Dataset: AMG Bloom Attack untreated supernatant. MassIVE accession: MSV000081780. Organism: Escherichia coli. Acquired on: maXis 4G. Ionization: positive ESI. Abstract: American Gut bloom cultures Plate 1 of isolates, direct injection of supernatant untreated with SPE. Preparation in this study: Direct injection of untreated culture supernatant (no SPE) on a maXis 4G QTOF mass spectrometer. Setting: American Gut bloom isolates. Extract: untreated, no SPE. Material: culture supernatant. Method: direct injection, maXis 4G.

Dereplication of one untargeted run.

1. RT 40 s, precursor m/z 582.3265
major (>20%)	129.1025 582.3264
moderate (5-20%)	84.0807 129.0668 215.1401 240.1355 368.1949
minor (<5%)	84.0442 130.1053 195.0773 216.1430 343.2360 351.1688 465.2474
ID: Likely formula C26H43N7O8 ([M+H]+, ion C26H44N7O8+). Class: Polypeptides.
Peak assignments: 582.3264 precursor | 240.1355 C11H18N3O3+ | 215.1401 C10H19N2O3+ | 129.1025 C6H13N2O+ | 129.0668 C5H9N2O2+ | 84.0807 C5H10N+ | 84.0442 C4H6NO+

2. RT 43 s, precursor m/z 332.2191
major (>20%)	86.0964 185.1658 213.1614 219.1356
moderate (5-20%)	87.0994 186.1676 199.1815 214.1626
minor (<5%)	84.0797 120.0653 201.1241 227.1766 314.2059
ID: Likely formula C15H29N3O5 ([M+H]+, ion C15H30N3O5+).
Peak assignments: 314.2059 C15H28N3O4+ (H2O lost) | 227.1766 C12H23N2O2+ (C3H7NO3 lost) | 219.1356 C12H17N3O+• | 201.1241 C9H17N2O3+ (C6H13NO2 lost) | 199.1815 C11H23N2O+ (C4H7NO4 lost) | 185.1658 C10H21N2O+ (C5H9NO4 lost) | 86.0964 C5H12N+
Ranked candidates for C15H29N3O5 [M+H]+: Leu-Val-Thr, CC(C)CC(N)C(=O)NC(C(=O)NC(C(=O)O)C(C)O)C(C)C 9% | Val-Leu-Thr, CC(C)CC(NC(=O)C(N)C(C)C)C(=O)NC(C(=O)O)C(C)O 5% | Ile-Val-Thr, CCC(C)C(N)C(=O)NC(C(=O)NC(C(=O)O)C(C)O)C(C)C 4% | something else 82%

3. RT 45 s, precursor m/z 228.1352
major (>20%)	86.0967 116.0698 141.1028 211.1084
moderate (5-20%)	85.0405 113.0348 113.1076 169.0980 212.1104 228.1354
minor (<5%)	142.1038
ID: Likely formula C10H17N3O3 ([M+H]+, ion C10H18N3O3+). Class: Carboxylic acids and derivatives.
Peak assignments: 228.1354 precursor | 211.1084 C10H15N2O3+ (NH3 lost) | 169.0980 C8H13N2O2+ (C2H5NO lost) | 141.1028 C7H13N2O+ (C3H5NO2 lost) | 116.0698 C5H10NO2+ (C5H8N2O lost) | 113.1076 C6H13N2+ (C4H5NO3 lost) | 113.0348 C4H5N2O2+ (C6H13NO lost) | 86.0967 C5H12N+ (C5H6N2O3 lost) | 85.0405 C3H5N2O+ (C7H13NO2 lost)
Ranked candidates for C10H17N3O3 [M+H]+: Cordycedipeptide A, CCC(C)C1NC(=O)C(CC(N)=O)NC1=O 39% | CC(C)CC1NC(=O)C(CC(N)=O)NC1=O 20% | something else 41%

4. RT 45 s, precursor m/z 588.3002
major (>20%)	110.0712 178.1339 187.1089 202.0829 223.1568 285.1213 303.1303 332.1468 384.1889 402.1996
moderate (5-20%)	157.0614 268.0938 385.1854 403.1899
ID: Likely formula C24H41N7O10 ([M+H]+, ion C24H42N7O10+).
Peak assignments: 402.1996 C16H28N5O7+ (C8H14N2O3 lost) | 187.1089 C8H15N2O3+ | 178.1339 C10H16N3+ | 157.0614 C6H9N2O3+ | 110.0712 C5H8N3+

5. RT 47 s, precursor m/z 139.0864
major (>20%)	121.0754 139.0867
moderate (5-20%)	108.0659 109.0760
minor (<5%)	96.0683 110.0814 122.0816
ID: Likely formula C7H10N2O ([M+H]+, ion C7H11N2O+).
Peak assignments: 139.0867 precursor | 121.0754 C7H9N2+ (H2O lost) | 109.0760 C6H9N2+ (CH2O lost)
Ranked candidates for C7H10N2O [M+H]+: 2-(3-methylpyrazin-2-yl)ethanol, Cc1nccnc1CCO 19% | 2-(6-methylpyrazin-2-yl)ethanol, Cc1cncc(CCO)n1 19% | 2-(5-methylpyrazin-2-yl)ethanol, Cc1cnc(CCO)cn1 5% | 3-(2-methyl-1H-imidazol-5-yl)prop-2-en-1-ol, Cc1ncc(C=CCO)[nH]1 3% | something else 54%
